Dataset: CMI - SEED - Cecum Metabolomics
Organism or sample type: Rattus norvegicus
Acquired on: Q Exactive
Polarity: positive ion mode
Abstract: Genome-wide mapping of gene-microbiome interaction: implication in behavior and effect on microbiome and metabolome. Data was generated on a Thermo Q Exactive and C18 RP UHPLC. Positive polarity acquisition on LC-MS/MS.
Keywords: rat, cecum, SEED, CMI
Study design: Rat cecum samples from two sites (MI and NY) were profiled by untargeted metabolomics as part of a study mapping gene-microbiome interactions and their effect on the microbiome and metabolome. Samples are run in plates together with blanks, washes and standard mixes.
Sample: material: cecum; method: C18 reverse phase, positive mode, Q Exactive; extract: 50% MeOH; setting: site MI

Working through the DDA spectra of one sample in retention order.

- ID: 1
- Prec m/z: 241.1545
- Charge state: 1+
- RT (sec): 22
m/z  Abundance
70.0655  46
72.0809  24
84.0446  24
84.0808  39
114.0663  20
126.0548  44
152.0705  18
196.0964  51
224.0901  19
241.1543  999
Ion formula C12H21N2O3+; adduct and structure open. Confidence 0.91.
Fragment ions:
- 70.0655: C4H8N+
- 72.0809: C4H10N+
- 84.0446: C4H6NO+
- 84.0808: C5H10N+
- 126.0548: C6H8NO2+
- 152.0705: C8H10NO2+ (loss of C4H11NO)
- 196.0964: C10H14NO3+ (loss of C2H7N)
- 241.1543: C12H21N2O3+ (precursor)
Possible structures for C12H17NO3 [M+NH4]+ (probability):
- Ethamivan, CCN(CC)C(=O)c1ccc(O)c(OC)c1 28%
- other 72%

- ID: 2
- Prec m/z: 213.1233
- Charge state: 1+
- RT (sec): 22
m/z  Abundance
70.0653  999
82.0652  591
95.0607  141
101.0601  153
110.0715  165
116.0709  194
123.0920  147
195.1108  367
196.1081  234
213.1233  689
Ion formula C10H17N2O3+; adduct and structure open. Likely class: Carboxylic acids and derivatives. Confidence 1.00.
Fragment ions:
- 70.0653: C4H8N+
- 82.0652: C5H8N+
- 95.0607: C5H7N2+
- 101.0601: C5H9O2+
- 116.0709: C5H10NO2+ (loss of C5H7NO)
- 123.0920: C7H11N2+ (loss of C3H6O3)
- 213.1233: C10H17N2O3+ (precursor)

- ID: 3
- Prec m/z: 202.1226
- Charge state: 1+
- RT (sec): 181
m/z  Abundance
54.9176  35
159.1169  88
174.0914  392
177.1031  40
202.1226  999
Likely formula C13H15NO ([M+H]+, ion C13H16NO+). Confidence 0.90.
Fragment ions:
- 159.1169: C12H15+ (loss of HNCO)
- 174.0914: C11H12NO+ (loss of C2H4)
- 202.1226: C13H16NO+ (precursor)
Possible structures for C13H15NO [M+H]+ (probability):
- 6-ethoxy-2,4-dimethylquinoline, CCOc1ccc2nc(C)cc(C)c2c1 22%
- 3-ethoxy-1,8-dimethylisoquinoline, CCOc1cc2cccc(C)c2c(C)n1 7%
- 2-ethoxy-4,8-dimethylquinoline, CCOc1cc(C)c2cccc(C)c2n1 5%
- other 66%

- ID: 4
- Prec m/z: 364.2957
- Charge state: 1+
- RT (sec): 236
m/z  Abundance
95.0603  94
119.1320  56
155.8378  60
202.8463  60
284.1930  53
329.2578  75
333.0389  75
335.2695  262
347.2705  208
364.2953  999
Ion formula C21H38N3O2+; adduct and structure open. Confidence 0.99.
Fragment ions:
- 95.0603: C5H7N2+
- 329.2578: C21H33N2O+ (loss of H2O + NH3)
- 335.2695: C20H35N2O2+ (loss of CH3N)
- 347.2705: C21H35N2O2+ (loss of NH3)
- 364.2953: C21H38N3O2+ (precursor)

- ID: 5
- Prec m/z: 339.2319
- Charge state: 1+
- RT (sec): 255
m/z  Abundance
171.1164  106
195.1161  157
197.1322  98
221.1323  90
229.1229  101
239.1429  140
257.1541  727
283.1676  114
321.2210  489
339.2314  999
Tentative composition C23H31O2+. Confidence 0.81.
Fragment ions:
- 171.1164: C13H15+
- 195.1161: C15H15+
- 197.1322: C15H17+
- 221.1323: C17H17+
- 229.1229: C15H17O2+
- 239.1429: C17H19O+
- 257.1541: C17H21O2+ (loss of C6H10)
- 321.2210: C23H29O+ (loss of H2O)
- 339.2314: C23H31O2+ (precursor)

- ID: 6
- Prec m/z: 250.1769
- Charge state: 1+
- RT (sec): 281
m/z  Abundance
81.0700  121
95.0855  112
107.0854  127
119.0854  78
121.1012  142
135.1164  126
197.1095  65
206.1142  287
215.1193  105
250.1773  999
Ion formula C13H25NNaO2+; adduct and structure open. This ion alone may not settle the call. Confidence 0.95.
Fragment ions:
- 81.0700: C6H9+
- 95.0855: C7H11+
- 107.0854: C8H11+
- 119.0854: C9H11+
- 121.1012: C9H13+
- 135.1164: C10H15+
- 206.1142: C10H17NNaO2+ (loss of C3H8)
- 250.1773: C13H25NNaO2+ (precursor)

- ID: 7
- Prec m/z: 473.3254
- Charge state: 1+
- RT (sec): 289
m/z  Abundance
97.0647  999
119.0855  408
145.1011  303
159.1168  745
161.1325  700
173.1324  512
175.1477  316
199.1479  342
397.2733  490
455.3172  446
Ion formula C29H45O5+; adduct and structure open. Confidence 1.00.
Fragment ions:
- 97.0647: C6H9O+
- 119.0855: C9H11+
- 145.1011: C11H13+
- 159.1168: C12H15+
- 161.1325: C12H17+
- 173.1324: C13H17+
- 175.1477: C13H19+
- 199.1479: C15H19+
- 397.2733: C26H37O3+ (loss of C3H8O2)
- 455.3172: C29H43O4+ (loss of H2O)

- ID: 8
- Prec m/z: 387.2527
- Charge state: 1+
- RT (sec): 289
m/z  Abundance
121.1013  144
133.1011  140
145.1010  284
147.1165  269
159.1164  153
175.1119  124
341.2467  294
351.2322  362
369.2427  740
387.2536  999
Level 3: related to the [M+H-2H2O]+ ion of Muricholic acid, CC(CCC(=O)O)C1CCC2C3C(O)C(O)C4CC(O)CCC4(C)C3CCC12C, with +O -H2 (+13.9793 Da). That gives C24H35O4+. The scaffold is a hypothesis.
Fragment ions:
- 121.1013: C9H13+
- 133.1011: C10H13+
- 145.1010: C11H13+
- 147.1165: C11H15+
- 159.1164: C12H15+
- 175.1119: C12H15O+
- 351.2322: C24H31O2+ (loss of 2 H2O)
- 369.2427: C24H33O3+ (loss of H2O)
- 387.2536: C24H35O4+ (precursor)

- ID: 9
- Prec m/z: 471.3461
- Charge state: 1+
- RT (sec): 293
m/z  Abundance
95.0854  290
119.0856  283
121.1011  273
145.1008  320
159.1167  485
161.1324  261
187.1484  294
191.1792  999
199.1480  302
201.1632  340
Likely formula C30H46O4 ([M+H]+, ion C30H47O4+). Likely class: Prenol lipids. Confidence 0.94.
Fragment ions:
- 95.0854: C7H11+
- 119.0856: C9H11+
- 121.1011: C9H13+
- 145.1008: C11H13+
- 159.1167: C12H15+
- 161.1324: C12H17+
- 187.1484: C14H19+
- 191.1792: C14H23+
- 199.1480: C15H19+
- 201.1632: C15H21+

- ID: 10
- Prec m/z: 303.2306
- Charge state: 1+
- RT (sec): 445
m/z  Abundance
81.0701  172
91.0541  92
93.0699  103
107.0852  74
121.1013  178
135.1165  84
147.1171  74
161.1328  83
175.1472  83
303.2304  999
Ion formula C20H31O2+; adduct and structure open. Confidence 0.99.
Fragment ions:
- 81.0701: C6H9+
- 91.0541: C7H7+
- 93.0699: C7H9+
- 107.0852: C8H11+
- 121.1013: C9H13+
- 135.1165: C10H15+
- 147.1171: C11H15+
- 161.1328: C12H17+
- 175.1472: C13H19+
- 303.2304: C20H31O2+ (precursor)
